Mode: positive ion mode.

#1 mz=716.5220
**Tall (above 40% of base peak)** 285.0964; 267.0864; 601.5170; 95.0856 [C7H11+]; 81.0701 [C6H9+]; 575.5029 [C37H67O4+ (C2H8NO4P lost)]; 109.1011 [C8H13+]; 239.0913 [C12H15O5+]
**Medium (10-40%)** 341.1588; 461.2046; 600.5128 [C35H71NO4P+ (C4H4O4 lost)]; 602.5217; 221.0810 [C12H13O4+]; 193.0887 [C14H11N+•]; 589.5213 [C38H69O4+ (CH6NO4P lost)]; 83.0858 [C6H11+]; 587.5007 [C38H67O4+ (CH8NO4P lost)]; 262.2540 [C18H32N+]; 603.5320; 93.0707 [C7H9+]; 124.9390; 121.1025; 249.0803; 576.5189; 263.2599; 437.2126; 268.0929 [C9H19NO6P+]; 195.1042 [C14H13N+•]; 447.3535; 107.0865 [C8H11+]; 97.1021 [C7H13+]; 142.9496; 155.0123; 175.0769; 177.0927; 619.4830 [C38H68O4P+ (CH7NO4 lost)]
Call: Fragments are those of a phosphatidylethanolamine. Mass fits PE 34:2, C39H74NO8P, as [M+H]+. Retention 6.4 min.

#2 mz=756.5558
**Tall (above 40% of base peak)** 184.0734 [C5H15NO4P+]; 599.5036 [C39H67O4+ (C3H12NO4P lost)]
**Medium (10-40%)** 600.5071; 81.0701 [C6H9+]; 95.0855 [C7H11+]
**Short (below 10%)** 86.0965 [C5H12N+]; 601.5124; 169.0283; 337.2733 [C21H37O3+]; 109.1013 [C8H13+]; 93.0699 [C7H9+]; 124.9999 [C2H6O4P+]; 627.5342 [C41H71O4+ (CH8NO4P lost)]; 123.1169 [C9H15+]; 112.9997; 306.2785; 83.0856; 133.1011; 107.0855; 263.2365; 121.1012; 119.0856
Call: Fragments are those of a phosphatidylcholine. Mass fits PC 34:3, C42H78NO8P, as [M+H]+. Retention 6.2 min.

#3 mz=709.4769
**Tall (above 40% of base peak)** 134.9818 [CH5NaO4P+]; 597.4854; 599.5025 [C37H68NaO4+ (CH3O4P lost)]
**Medium (10-40%)** 95.0856 [C7H11+]; 81.0701 [C6H9+]; 598.4890; 709.4778 [precursor]; 575.5043; 109.1013 [C8H13+]
**Short (below 10%)** 93.0699 [C7H9+]; 83.0857 [C6H11+]; 79.0544 [C6H7+]; 121.1014 [C9H13+]; 123.1169 [C9H15+]; 107.0855 [C8H11+]; 576.5060; 133.1028; 169.0262; 263.2368 [C18H31O+]; 105.0702 [C8H9+]; 119.0870; 337.2751 [C21H37O3+]; 91.0553 [C7H7+]; 85.1021 [C6H13+]; 161.1324 [C12H17+]; 97.1014 [C7H13+]; 135.1167 [C10H15+]; 113.0000; 495.2751; 147.1187; 596.4836; 447.3554; 453.2452
Call: Likely formula C38H71O8P ([M+Na]+, ion C38H71NaO8P+). Confidence 0.93. Retention 6.3 min.
Candidates for C38H71O8P [M+Na]+, with the chance of each: CCCCCC=CCC=CCCCCCCCC(=O)OC(COC(=O)CCCCCCCCCCCCCCC)COP(=O)(O)OC (0.30); CCCCCC=CCC=CCCCCCCCC(=O)OCC(COP(=O)(O)OC)OC(=O)CCCCCCCCCCCCCCC (in silico) (0.05); CCCCCCC=CCC=CCCCCCCCC(=O)OC(COC(=O)CCCCCCCCCCCCCC)COP(=O)(O)OC (0.04); CCCCCC=CCC=CCCCCCCCCCC(=O)OC(COC(=O)CCCCCCCCCCCCC)COP(=O)(O)OC (0.03); other (0.58)

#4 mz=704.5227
**Tall (above 40% of base peak)** 575.5034 [C37H67O4+ (CH8NO4P lost)]; 576.5070
**Medium (10-40%)** 95.0856 [C7H11+]; 81.0701 [C6H9+]; 109.1012 [C8H13+]; 577.5126
**Short (below 10%)** 83.0856 [C6H11+]; 169.0261 [C4H10O5P+]; 85.1013 [C6H13+]; 123.1169 [C9H15+]; 93.0700 [C7H9+]; 97.1012 [C7H13+]; 574.4919 [C33H69NO4P+ (C5H6O4 lost)]; 79.0545 [C6H7+]; 239.2372 [C16H31O+]; 121.1013 [C9H13+]; 107.0856; 137.1327; 135.1169; 133.1012; 113.0000; 263.2372
Call: The ion is C38H75NO8P+. Likely class: Glycerophospholipids. Confidence 0.97. Retention 6.2 min.

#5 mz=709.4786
**Tall (above 40% of base peak)** 134.9818 [CH5NaO4P+]; 597.4853
**Medium (10-40%)** 598.4893; 599.5013 [C37H68NaO4+ (CH3O4P lost)]; 81.0700 [C6H9+]; 95.0856 [C7H11+]; 709.4775 [precursor]; 575.5038; 109.1012 [C8H13+]
**Short (below 10%)** 576.5061; 123.1169 [C9H15+]; 83.0857 [C6H11+]; 93.0701 [C7H9+]; 121.1012 [C9H13+]; 107.0856 [C8H11+]; 79.0544 [C6H7+]; 85.1012 [C6H13+]; 135.1169 [C10H15+]; 169.0260; 453.2376; 97.1012; 105.0698
Call: Likely formula C38H71O8P ([M+Na]+, ion C38H71NaO8P+). Confidence 0.94. Retention 6.5 min.
Candidates for C38H71O8P [M+Na]+, with the chance of each: CCCCCC=CCC=CCCCCCCCC(=O)OC(COC(=O)CCCCCCCCCCCCCCC)COP(=O)(O)OC (0.30); CCCCCC=CCC=CCCCCCCCC(=O)OCC(COP(=O)(O)OC)OC(=O)CCCCCCCCCCCCCCC (in silico) (0.05); CCCCCCC=CCC=CCCCCCCCC(=O)OC(COC(=O)CCCCCCCCCCCCCC)COP(=O)(O)OC (0.04); CCCCCC=CCC=CCCCCCCCCCC(=O)OC(COC(=O)CCCCCCCCCCCCC)COP(=O)(O)OC (0.03); other (0.58)

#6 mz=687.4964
**Tall (above 40% of base peak)** 575.5034 [C37H67O4+ (CH5O4P lost)]; 576.5066; 95.0856 [C7H11+]
**Medium (10-40%)** 81.0701 [C6H9+]; 109.1012 [C8H13+]; 83.0857 [C6H11+]; 169.0262 [C4H10O5P+]; 123.1182; 85.1021 [C6H13+]
**Short (below 10%)** 97.1021 [C7H13+]; 573.4981 [C34H70O4P+ (C4H2O4 lost)]; 559.4833 [C33H68O4P+ (C5H4O4 lost)]; 577.5276; 574.4995; 137.1343; 134.9832 [C3H4O4P+]; 121.1025; 135.1185; 93.0708 [C7H9+]; 79.0551 [C6H7+]; 313.2785; 447.3508; 263.2397; 107.0864; 299.0652; 133.1024; 239.2394
Call: Likely formula C38H71O8P ([M+H]+, ion C38H72O8P+). Likely class: Glycerophospholipids. Confidence 0.96. Retention 6.6 min.
Candidates for C38H71O8P [M+H]+, with the chance of each: CCCCCC=CCC=CCCCCCCCC(=O)OC(COC(=O)CCCCCCCCCCCCCCC)COP(=O)(O)OC (0.30); CCCCCC=CCC=CCCCCCCCC(=O)OCC(COP(=O)(O)OC)OC(=O)CCCCCCCCCCCCCCC (in silico) (0.05); other (0.65)

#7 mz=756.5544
**Tall (above 40% of base peak)** 184.0733 [C5H15NO4P+]
**Medium (10-40%)** 599.5030 [C39H67O4+ (C3H12NO4P lost)]; 600.5068; 81.0700 [C6H9+]
**Short (below 10%)** 86.0966 [C5H12N+]; 95.0856 [C7H11+]; 169.0261 [C4H10O5P+]; 124.9999 [C2H6O4P+]; 109.1013 [C8H13+]; 601.5139; 337.2735; 306.2789; 627.5344
Call: Fragments are those of a phosphatidylcholine. Mass fits PC 34:3, C42H78NO8P, as [M+H]+. Sum composition; the individual chains are not resolved. Retention 6.1 min.

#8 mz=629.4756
**Tall (above 40% of base peak)** 629.4753 [precursor]; 349.2351
**Medium (10-40%)** 241.0707 [C11H13O6+]; 169.0496 [C8H9O4+]; 350.2383; 249.1461 [C13H22NaO3+]
**Short (below 10%)** 195.0653 [C10H11O4+]; 151.0754 [C9H11O2+]; 197.0810 [C10H13O4+]; 239.0550; 223.0605 [C11H11O5+]; 221.0447; 259.0809; 149.0598 [C9H9O2+]; 235.1307 [C12H20NaO3+]; 169.0861 [C9H13O3+]; 257.0651; 179.0702 [C10H11O3+]; 242.0742; 141.0548 [C7H9O3+]; 123.0806 [C8H11O+]; 167.0704 [C9H11O3+]; 447.3474; 240.0572; 222.0480; 177.0543; 81.0696
Call: Likely formula C37H66O6 ([M+Na]+, ion C37H66NaO6+). Confidence 0.91. Retention 6.2 min.

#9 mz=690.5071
**Tall (above 40% of base peak)** 575.5028; 576.5076 [C33H71NO4P+ (C4H2O4 lost)]
**Medium (10-40%)** 95.0854 [C7H11+]; 81.0701 [C6H9+]; 109.1011 [C8H13+]; 577.5112; 83.0864 [C6H11+]; 123.1181
**Short (below 10%)** 561.4982 [C33H70O4P+ (C4H3NO4 lost)]; 155.0123; 93.0705 [C7H9+]; 121.1026; 85.1019 [C6H13+]; 97.1018 [C7H13+]; 107.0861 [C8H11+]; 263.2370 [C18H31O+]; 239.2400; 582.4898 [C31H69NO6P+ (C6H4O2 lost)]; 583.4974; 135.1182; 79.0547; 447.3498; 133.1023
Call: The ion is C37H73NO8P+. Confidence 1.00. Retention 6.7 min.

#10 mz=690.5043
**Tall (above 40% of base peak)** 575.5034; 576.5073
**Medium (10-40%)** 95.0856 [C7H11+]; 81.0701 [C6H9+]; 109.1024 [C8H13+]; 83.0857 [C6H11+]; 577.5124; 655.4925 [C37H70NO6P+•]; 123.1183; 155.0124
**Short (below 10%)** 93.0708 [C7H9+]; 97.1023 [C7H13+]; 85.1021 [C6H13+]; 121.1024; 263.2394; 119.0860 [C9H11+]; 79.0551; 239.2397; 133.1025; 561.4969; 149.1336; 161.1338; 135.1181
Call: The ion is C37H73NO8P+. Confidence 0.95. Retention 6.5 min.

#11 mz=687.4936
**Tall (above 40% of base peak)** 575.5031 [C37H67O4+ (CH5O4P lost)]; 576.5065; 95.0856 [C7H11+]
**Medium (10-40%)** 81.0700 [C6H9+]; 109.1012 [C8H13+]; 83.0857 [C6H11+]; 582.4879; 169.0258 [C4H10O5P+]; 313.2738 [C19H37O3+]; 85.1021 [C6H13+]; 123.1169 [C9H15+]; 97.1023 [C7H13+]; 93.0708 [C7H9+]
**Short (below 10%)** 574.4993; 134.9833 [C3H4O4P+]; 573.4962; 447.3536; 121.1025; 135.1184; 577.5225 [C37H69O4+ (CH3O4P lost)]; 107.0863 [C8H11+]; 79.0549 [C6H7+]; 113.0006 [CH6O4P+]; 195.1403; 263.2390; 239.2403; 337.2770; 137.1339; 147.1185; 559.4821; 105.0706; 283.2859; 91.0548
Call: Likely formula C38H71O8P ([M+H]+, ion C38H72O8P+). Confidence 0.96. Retention 6.7 min.
Candidates for C38H71O8P [M+H]+, with the chance of each: CCCCCC=CCC=CCCCCCCCC(=O)OC(COC(=O)CCCCCCCCCCCCCCC)COP(=O)(O)OC (0.30); CCCCCC=CCC=CCCCCCCCC(=O)OCC(COP(=O)(O)OC)OC(=O)CCCCCCCCCCCCCCC (in silico) (0.05); other (0.65)

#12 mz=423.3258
**Tall (above 40% of base peak)** 165.0911 [C10H13O2+]; 81.0700 [C6H9+]
**Medium (10-40%)** 95.0856 [C7H11+]; 205.1224 [C13H17O2+]; 109.1012 [C8H13+]; 203.1066 [C13H15O2+]; 166.0944; 121.1012 [C9H13+]; 164.0832 [C10H12O2+•]
**Short (below 10%)** 149.1326 [C11H17+]; 107.0855 [C8H11+]; 93.0699 [C7H9+]; 123.1168 [C9H15+]; 135.1168 [C10H15+]; 137.1324 [C10H17+]; 191.1066 [C12H15O2+]; 149.0962 [C10H13O+]; 79.0544 [C6H7+]; 231.1379 [C15H19O2+ (C14H24 lost)]; 137.0961 [C9H13O+]; 119.0855; 82.0734; 177.0910; 203.1796; 83.0856; 133.1013; 147.1169
Call: The ion is C29H43O2+. Confidence 1.00. Retention 6.1 min.
Candidates, with the chance of each: Vatiquinone, CC(C)=CCCC(C)=CCCC(C)=CCCC(C)(O)CCC1=C(C)C(=O)C(C)=C(C)C1=O as [M+H-H2O]+ (0.30); CC(C)=CCCC(C)=CC=CC(C)=CCCC1(C)CCc2c(C)c(O)c(C)c(C)c2O1 as [M+H]+ (0.10); other (0.60)

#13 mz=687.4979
**Tall (above 40% of base peak)** 575.5036 [C37H67O4+ (CH5O4P lost)]; 95.0856 [C7H11+]; 81.0700 [C6H9+]; 576.5079
**Medium (10-40%)** 109.1024; 169.0262 [C4H10O5P+]; 83.0857 [C6H11+]; 85.1013 [C6H13+]; 123.1171 [C9H15+]; 93.0699 [C7H9+]; 573.5004 [C34H70O4P+ (C4H2O4 lost)]; 107.0867 [C8H11+]; 559.4841 [C33H68O4P+ (C5H4O4 lost)]; 97.1023 [C7H13+]; 577.5262; 574.5035; 121.1027
**Short (below 10%)** 313.2787; 113.0012; 79.0552 [C6H7+]; 263.2394; 96.0897; 447.3515; 133.1021 [C10H13+]; 149.1335 [C11H17+]; 137.1333 [C10H17+]; 135.1178; 91.0549; 317.1774; 134.9832; 239.2388; 119.0866; 337.2791
Call: Likely formula C38H71O8P ([M+H]+, ion C38H72O8P+). Likely class: Glycerophospholipids. Confidence 0.97. Retention 6.3 min.
Candidates for C38H71O8P [M+H]+, with the chance of each: CCCCCC=CCC=CCCCCCCCC(=O)OC(COC(=O)CCCCCCCCCCCCCCC)COP(=O)(O)OC (0.30); CCCCCC=CCC=CCCCCCCCC(=O)OCC(COP(=O)(O)OC)OC(=O)CCCCCCCCCCCCCCC (in silico) (0.05); other (0.65)

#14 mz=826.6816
**Tall (above 40% of base peak)** 262.2527 [C18H32N+]
**Medium (10-40%)** 263.2564; 628.6031 [C42H78NO2+ (C6H14O7 lost)]
**Short (below 10%)** 280.2635 [C18H34NO+]; 629.6051; 646.6153 [C42H80NO3+ (C6H12O6 lost)]; 121.1012 [C9H13+]; 81.0702 [C6H9+]; 250.2535 [C17H32N+]; 262.2274; 95.0856 [C7H11+]; 245.2271 [C18H29+]; 647.6133 [C46H79O+ (C2H13NO8 lost)]; 94.0651 [C6H8N+]; 93.0702 [C7H9+]; 119.0870; 107.0867 [C8H11+]; 91.0551; 262.2148; 135.1186; 384.3905; 133.1028; 630.6276; 105.0710; 233.2304
Call: Likely formula C48H91NO9 ([M+H]+, ion C48H92NO9+). Confidence 0.98. Retention 6.4 min.

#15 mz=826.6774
**Tall (above 40% of base peak)** 262.2527 [C18H32N+]
**Medium (10-40%)** 263.2561; 628.6030 [C42H78NO2+ (C6H14O7 lost)]
**Short (below 10%)** 629.6064; 646.6135 [C42H80NO3+ (C6H12O6 lost)]; 280.2630 [C18H34NO+]; 250.2529 [C17H32N+]; 630.6157 [C42H80NO2+ (C6H12O7 lost)]; 121.1011 [C9H13+]; 94.0651 [C6H8N+]; 245.2264 [C18H29+]; 81.0701 [C6H9+]; 95.0855 [C7H11+]; 647.6176; 93.0699; 384.3834; 119.0870; 233.2305; 135.1168
Call: Likely formula C48H91NO9 ([M+H]+, ion C48H92NO9+). Confidence 0.99. Retention 6.3 min.

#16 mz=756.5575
**Tall (above 40% of base peak)** 184.0734 [C5H15NO4P+]; 599.5033 [C39H67O4+ (C3H12NO4P lost)]
**Medium (10-40%)** 600.5068; 81.0701 [C6H9+]; 95.0856 [C7H11+]; 169.0261 [C4H10O5P+]; 601.5120; 109.1013 [C8H13+]
**Short (below 10%)** 86.0965 [C5H12N+]; 93.0699 [C7H9+]; 337.2731 [C21H37O3+]; 123.1168 [C9H15+]; 121.1011 [C9H13+]; 107.0857 [C8H11+]; 79.0544 [C6H7+]; 263.2368 [C18H31O+]; 627.5334 [C41H71O4+ (CH8NO4P lost)]; 113.0011; 124.9998 [C2H6O4P+]; 133.1011 [C10H13+]; 135.1167 [C10H15+]; 83.0856 [C6H11+]; 156.9639; 447.3474; 325.2122; 91.0550; 97.1012; 161.1328; 306.2794; 119.0855; 105.0710
Call: Level 3: PC 34:3 | C42H78NO8P | [M+H]+. Retention 6.3 min.

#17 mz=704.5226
**Tall (above 40% of base peak)** 575.5033 [C37H67O4+ (CH8NO4P lost)]; 576.5068
**Medium (10-40%)** 95.0855 [C7H11+]; 81.0700 [C6H9+]; 109.1012 [C8H13+]; 169.0261 [C4H10O5P+]; 83.0857 [C6H11+]; 123.1168 [C9H15+]; 577.5125
**Short (below 10%)** 85.1013 [C6H13+]; 93.0699 [C7H9+]; 97.1012 [C7H13+]; 121.1012 [C9H13+]; 79.0544 [C6H7+]; 239.2368 [C16H31O+]; 263.2372 [C18H31O+]; 574.4916 [C33H69NO4P+ (C5H6O4 lost)]; 107.0855 [C8H11+]; 137.1326 [C10H17+]; 447.3464; 135.1168; 133.1012; 96.0888; 112.9998; 313.2729
Call: The ion is C38H75NO8P+. Confidence 0.97. Retention 6.3 min.

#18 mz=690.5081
**Tall (above 40% of base peak)** 575.5035; 576.5073 [C33H71NO4P+ (C4H2O4 lost)]
**Medium (10-40%)** 95.0856 [C7H11+]; 81.0701 [C6H9+]; 109.1013 [C8H13+]; 577.5137
**Short (below 10%)** 155.0103 [C3H8O5P+]; 83.0865 [C6H11+]; 85.1012 [C6H13+]; 93.0699 [C7H9+]; 123.1184; 97.1014 [C7H13+]; 263.2376 [C18H31O+]; 239.2402; 121.1027; 561.4982 [C33H70O4P+ (C4H3NO4 lost)]; 79.0551 [C6H7+]; 447.3550; 133.1027
Call: The ion is C37H73NO8P+. Confidence 0.95. Retention 6.3 min.

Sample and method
Species: Zea mays
Instrument: Q-Exactive
Preparation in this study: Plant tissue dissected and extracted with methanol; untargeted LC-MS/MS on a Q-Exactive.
Material: corn plant tissue
Extract: methanol
Treatment: untreated control
Project: Corn-Bacillus Interaction V
Repository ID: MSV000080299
